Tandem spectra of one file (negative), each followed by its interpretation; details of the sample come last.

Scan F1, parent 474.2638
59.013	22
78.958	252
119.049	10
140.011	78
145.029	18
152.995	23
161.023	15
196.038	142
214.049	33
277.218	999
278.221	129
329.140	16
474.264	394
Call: Main product ions: 277.218 C18H29O2-, 196.038 C5H11NO5P-, 140.011 C2H7NO4P-. Fragments are those of a lysophosphatidylethanolamine. Mass fits LPE 18:3, C23H42NO7P, as [M-H]-. Double-bond position and branching are not determined. Energy setting: 27.5.

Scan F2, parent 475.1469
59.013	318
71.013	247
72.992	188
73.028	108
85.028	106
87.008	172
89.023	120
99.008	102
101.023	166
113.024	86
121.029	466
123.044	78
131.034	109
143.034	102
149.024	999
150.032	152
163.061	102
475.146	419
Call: Assigned ions: 149.024 C8H5O3-, 143.034 C6H7O4-, 131.034 C5H7O4-, 121.029 C7H5O2-. Ion C20H27O13-, likely [M-H]- of C20H28O13; structure open. Estimated probability 0.97. Energy setting: 27.5.

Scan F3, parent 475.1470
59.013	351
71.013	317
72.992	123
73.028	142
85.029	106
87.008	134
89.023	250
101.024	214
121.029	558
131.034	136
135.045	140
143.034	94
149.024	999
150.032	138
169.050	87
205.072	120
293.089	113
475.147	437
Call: Ion C20H27O13-, likely [M-H]- of C20H28O13; structure open. Estimated probability 0.97. Energy setting: 27.5.

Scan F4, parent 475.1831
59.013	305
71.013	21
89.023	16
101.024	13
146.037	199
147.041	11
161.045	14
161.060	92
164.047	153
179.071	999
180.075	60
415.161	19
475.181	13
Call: The ion is C21H31O12-. Estimated probability 0.98. Energy setting: 27.5.
Ranked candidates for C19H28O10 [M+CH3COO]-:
COc1cc(C=CCO)ccc1OC(CO)COC1OC(CO)C(O)C(O)C1O, p=0.24
COc1cc(C=CCOC(CO)COC2OC(CO)C(O)C(O)C2O)ccc1O, p=0.04
not listed, p=0.72

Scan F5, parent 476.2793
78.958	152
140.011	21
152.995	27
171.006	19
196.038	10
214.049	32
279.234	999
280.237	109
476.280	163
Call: LPE 18:2, C23H44NO7P, [M-H]-; lysophosphatidylethanolamine by its class-specific fragments. The chain is known only by its carbons and double bonds. Energy setting: 27.5.

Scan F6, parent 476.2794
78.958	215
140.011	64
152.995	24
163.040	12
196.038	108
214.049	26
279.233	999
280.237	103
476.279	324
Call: Assigned ions: 279.233 C18H31O2-, 196.038 C5H11NO5P-, 140.011 C2H7NO4P-. Fragments are those of a lysophosphatidylethanolamine. Mass fits LPE 18:2, C23H44NO7P, as [M-H]-. Energy setting: 27.5.

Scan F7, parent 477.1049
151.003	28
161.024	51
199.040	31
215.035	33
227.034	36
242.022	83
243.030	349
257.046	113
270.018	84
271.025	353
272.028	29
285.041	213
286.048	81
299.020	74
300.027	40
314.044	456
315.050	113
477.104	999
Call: Assigned ions: 285.041 C15H9O6-, 257.046 C14H9O5-, 243.030 C13H7O5-. [M-H]- of Isorhamnetin-3-O-glucoside (C22H22O12); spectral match. c1(-c2oc3cc(O)cc(O)c3c(=O)c2OC2OC(CO)C(O)C(O)C2O)ccc(O)c(OC)c1 No standard was run, so an isomer is possible. Belongs to Flavonoids. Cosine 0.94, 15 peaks. Energy setting: 27.5.

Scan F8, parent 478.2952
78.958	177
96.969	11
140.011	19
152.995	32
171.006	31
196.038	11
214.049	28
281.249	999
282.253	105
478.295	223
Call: lysophosphatidylethanolamine; LPE 18:1; C23H46NO7P; [M-H]-. Energy setting: 27.5.

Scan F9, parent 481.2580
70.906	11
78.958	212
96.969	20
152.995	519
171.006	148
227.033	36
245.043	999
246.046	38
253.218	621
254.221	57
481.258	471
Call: Fragment formulas: 253.218 C16H29O2-, 245.043 C6H14O8P-, 171.006 C3H8O6P-, 152.995 C3H6O5P-. lysophosphatidylglycerol; LPG 16:1; C22H43O9P; [M-H]-. Energy setting: 27.5.

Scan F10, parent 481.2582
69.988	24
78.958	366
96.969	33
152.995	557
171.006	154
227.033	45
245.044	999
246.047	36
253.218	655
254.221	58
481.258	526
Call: Main product ions: 253.218 C16H29O2-, 245.044 C6H14O8P-, 227.033 C6H12O7P-, 171.006 C3H8O6P-, 152.995 C3H6O5P-. lysophosphatidylglycerol; LPG 16:1; C22H43O9P; [M-H]-. The chain is known only by its carbons and double bonds. Energy setting: 27.5.

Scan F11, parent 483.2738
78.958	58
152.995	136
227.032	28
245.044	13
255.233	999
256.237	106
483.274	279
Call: Level 3: LPG 16:0 | C22H45O9P | [M-H]-. The spectrum gives chain length, not branching or attachment site. Energy setting: 27.5.

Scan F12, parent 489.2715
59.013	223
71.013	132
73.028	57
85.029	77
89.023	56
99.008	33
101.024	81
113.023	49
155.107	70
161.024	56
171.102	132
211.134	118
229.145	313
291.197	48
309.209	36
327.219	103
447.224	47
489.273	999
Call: Ion C24H41O10-, likely [M-H]- of C24H42O10; structure open. Likely class: Fatty Acyls. Estimated probability 0.98. Energy setting: 27.5.
Ranked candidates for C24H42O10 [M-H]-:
CCC=CCC(O)C(C=CC(O)CCCCCCCC(=O)O)OC1OC(CO)C(O)C(O)C1O (in silico), p=0.13
not listed, p=0.87

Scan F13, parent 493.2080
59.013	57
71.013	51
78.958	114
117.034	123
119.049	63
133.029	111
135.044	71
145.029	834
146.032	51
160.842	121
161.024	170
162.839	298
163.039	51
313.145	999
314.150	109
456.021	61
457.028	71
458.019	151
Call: Peaks explained: 313.145 C19H21O4-, 161.024 C9H5O3-, 145.029 C9H5O2-, 135.044 C8H7O2-, 133.029 C8H5O2-, 117.034 C8H5O-. Ion C25H33O10-, likely [M-H]- of C25H34O10; structure open. Estimated probability 0.92. Energy setting: 27.5.

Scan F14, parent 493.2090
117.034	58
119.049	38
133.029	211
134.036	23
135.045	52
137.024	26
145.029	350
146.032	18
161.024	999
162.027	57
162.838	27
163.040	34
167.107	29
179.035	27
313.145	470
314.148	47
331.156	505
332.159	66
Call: Fragment formulas: 331.156 C19H23O5-, 313.145 C19H21O4-, 161.024 C9H5O3-, 145.029 C9H5O2-, 135.045 C8H7O2-, 133.029 C8H5O2-. Ion C25H33O10-, likely [M-H]- of C25H34O10; structure open. Estimated probability 0.92. Energy setting: 27.5.

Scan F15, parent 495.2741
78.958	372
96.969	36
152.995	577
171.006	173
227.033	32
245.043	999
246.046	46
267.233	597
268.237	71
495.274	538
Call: Fragment formulas: 267.233 C17H31O2-, 245.043 C6H14O8P-, 171.006 C3H8O6P-, 152.995 C3H6O5P-. Level 3: LPG 17:1 | C23H45O9P | [M-H]-. The chain is known only by its carbons and double bonds. Energy setting: 27.5.

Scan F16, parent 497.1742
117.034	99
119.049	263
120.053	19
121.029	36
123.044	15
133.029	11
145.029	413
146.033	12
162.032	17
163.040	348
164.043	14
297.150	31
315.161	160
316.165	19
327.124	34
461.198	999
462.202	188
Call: Peaks explained: 461.198 C28H29O6-, 145.029 C9H5O2-. Ion C28H30ClO6-, likely [M+Cl]- of C28H30O6; structure open. Estimated probability 0.91. Energy setting: 27.5.
Ranked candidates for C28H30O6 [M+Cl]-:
O=C(C=Cc1ccc(O)cc1)OC(CCCCc1ccc(O)c(O)c1)CCc1ccc(O)cc1 (in silico), p=0.07
O=C(C=Cc1ccc(O)cc1)OC(CCCCc1ccc(O)cc1)CCc1ccc(O)c(O)c1 (in silico), p=0.05
not listed, p=0.88

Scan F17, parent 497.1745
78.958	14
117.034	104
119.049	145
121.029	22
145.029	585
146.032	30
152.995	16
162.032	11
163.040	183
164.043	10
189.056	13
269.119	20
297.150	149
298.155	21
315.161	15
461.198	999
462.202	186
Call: Assigned ions: 461.198 C28H29O6-, 297.150 C19H21O3-, 163.040 C9H7O3-, 145.029 C9H5O2-, 119.049 C8H7O-, 117.034 C8H5O-. Ion C28H30ClO6-, likely [M+Cl]- of C28H30O6; structure open. Estimated probability 0.91. Energy setting: 27.5.
Ranked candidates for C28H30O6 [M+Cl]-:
O=C(C=Cc1ccc(O)cc1)OC(CCCCc1ccc(O)c(O)c1)CCc1ccc(O)cc1 (in silico), p=0.07
O=C(C=Cc1ccc(O)cc1)OC(CCCCc1ccc(O)cc1)CCc1ccc(O)c(O)c1 (in silico), p=0.05
not listed, p=0.88

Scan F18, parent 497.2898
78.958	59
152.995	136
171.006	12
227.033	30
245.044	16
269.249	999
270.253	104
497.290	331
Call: Assigned ions: 269.249 C17H33O2-, 152.995 C3H6O5P-. Level 3: LPG 17:0 | C23H47O9P | [M-H]-. The spectrum gives chain length, not branching or attachment site. Energy setting: 27.5.

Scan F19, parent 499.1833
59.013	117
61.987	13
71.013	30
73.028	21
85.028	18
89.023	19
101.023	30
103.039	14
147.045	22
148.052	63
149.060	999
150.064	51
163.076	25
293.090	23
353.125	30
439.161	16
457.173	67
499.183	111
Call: Main product ions: 457.173 C21H29O11-, 149.060 C9H9O2-. The ion is C23H31O12-. Estimated probability 0.93. Energy setting: 27.5.

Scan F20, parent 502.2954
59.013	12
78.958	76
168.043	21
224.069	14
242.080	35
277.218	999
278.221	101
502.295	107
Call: Ion C25H45NO7P-, likely [M-H]- of C25H46NO7P; structure open. Likely class: Glycerophospholipids. Estimated probability 0.99. Energy setting: 27.5.
Ranked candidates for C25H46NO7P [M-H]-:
CCC=CCC=CCC=CCCCCCCCC(=O)OCC(O)COP(=O)(O)OCCN(C)C, p=0.43
not listed, p=0.57

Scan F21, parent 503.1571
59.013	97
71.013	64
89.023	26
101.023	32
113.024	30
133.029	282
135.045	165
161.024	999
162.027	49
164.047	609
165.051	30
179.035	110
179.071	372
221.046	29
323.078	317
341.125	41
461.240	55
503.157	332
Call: The ion is C25H27O11-. Likely class: Organooxygen compounds. Estimated probability 1.00. Energy setting: 27.5.

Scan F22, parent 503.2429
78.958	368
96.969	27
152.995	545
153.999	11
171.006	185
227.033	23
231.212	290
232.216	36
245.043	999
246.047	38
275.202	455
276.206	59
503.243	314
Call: Main product ions: 245.043 C6H14O8P-, 152.995 C3H6O5P-. LPG 18:4, C24H41O9P, [M-H]-; lysophosphatidylglycerol by its class-specific fragments. Double-bond position and branching are not determined. Energy setting: 27.5.

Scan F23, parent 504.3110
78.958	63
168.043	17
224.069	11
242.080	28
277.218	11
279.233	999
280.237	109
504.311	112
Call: Ion C25H47NO7P-, likely [M-H]- of C25H48NO7P; structure open. Likely class: Glycerophospholipids. Estimated probability 0.99. Energy setting: 27.5.
Ranked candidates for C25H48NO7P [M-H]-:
CCCCCC=CCC=CCCCCCCCC(=O)OCC(O)COP(=O)(O)OCCN(C)C (in silico), p=0.13
CCCCCC=CCC=CCCCCCCCC(=O)OC(CO)COP(=O)(O)OCCN(C)C, p=0.13
not listed, p=0.74

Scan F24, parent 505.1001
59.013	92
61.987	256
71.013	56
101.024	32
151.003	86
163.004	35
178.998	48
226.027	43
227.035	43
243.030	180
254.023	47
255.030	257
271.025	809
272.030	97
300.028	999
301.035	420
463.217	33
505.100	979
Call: Fragments: 301.035 C15H9O7-, 243.030 C13H7O5-, 227.035 C13H7O4-. C23H22O13, seen as [M-H]-. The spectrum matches Quercetin-3-O-glucosyl-6''-acetate, CC(=O)OCC1OC(Oc2c(-c3ccc(O)c(O)c3)oc3cc(O)cc(O)c3c2=O)C(O)C(O)C1O (MSI level 2). Stereochemistry is not determined. Class: Flavonoids. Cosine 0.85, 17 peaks. Energy setting: 27.5.

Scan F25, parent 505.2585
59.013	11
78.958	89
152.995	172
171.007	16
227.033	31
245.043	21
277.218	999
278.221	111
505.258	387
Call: Assigned ions: 277.218 C18H29O2-, 152.995 C3H6O5P-. [M-H]- of LPG 18:3, C24H43O9P (rule-based lipid annotation). Energy setting: 27.5.

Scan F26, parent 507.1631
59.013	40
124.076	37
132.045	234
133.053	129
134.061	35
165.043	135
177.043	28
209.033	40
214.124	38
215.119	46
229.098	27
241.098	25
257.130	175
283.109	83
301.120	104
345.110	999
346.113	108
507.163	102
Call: Ion C23H27N2O11-, likely [M-H]- of C23H28N2O11; structure open. Estimated probability 0.96. Energy setting: 27.5.

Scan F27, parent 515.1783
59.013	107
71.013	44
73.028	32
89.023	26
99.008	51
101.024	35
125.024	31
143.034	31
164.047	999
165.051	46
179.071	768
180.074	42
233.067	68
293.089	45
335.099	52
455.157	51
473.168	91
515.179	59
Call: Assigned ions: 473.168 C21H29O12-, 179.071 C10H11O3-. Ion C23H31O13-, likely [M-H]- of C23H32O13; structure open. Estimated probability 0.96. Energy setting: 27.5.

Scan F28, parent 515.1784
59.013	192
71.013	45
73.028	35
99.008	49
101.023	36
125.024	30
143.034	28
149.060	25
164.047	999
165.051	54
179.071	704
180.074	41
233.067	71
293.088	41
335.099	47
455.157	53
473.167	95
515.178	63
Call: Fragment formulas: 473.167 C21H29O12-, 233.067 C9H13O7-, 179.071 C10H11O3-. Ion C23H31O13-, likely [M-H]- of C23H32O13; structure open. Estimated probability 0.96. Energy setting: 27.5.

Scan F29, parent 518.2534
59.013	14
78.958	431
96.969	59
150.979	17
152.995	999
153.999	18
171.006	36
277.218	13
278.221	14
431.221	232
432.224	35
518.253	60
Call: Assigned ions: 431.221 C21H36O7P-, 152.995 C3H6O5P-. Lipid LPS 18:3 (C24H42NO9P, [M-H]-); chains and positions are not fixed. Estimated probability 0.94. Energy setting: 27.5.

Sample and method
Study organism: Michelia maudiae
Acquired on: Q Exactive
Project: Reference metabolome of Michelia maudiae, several tissues, redundant spectra removed
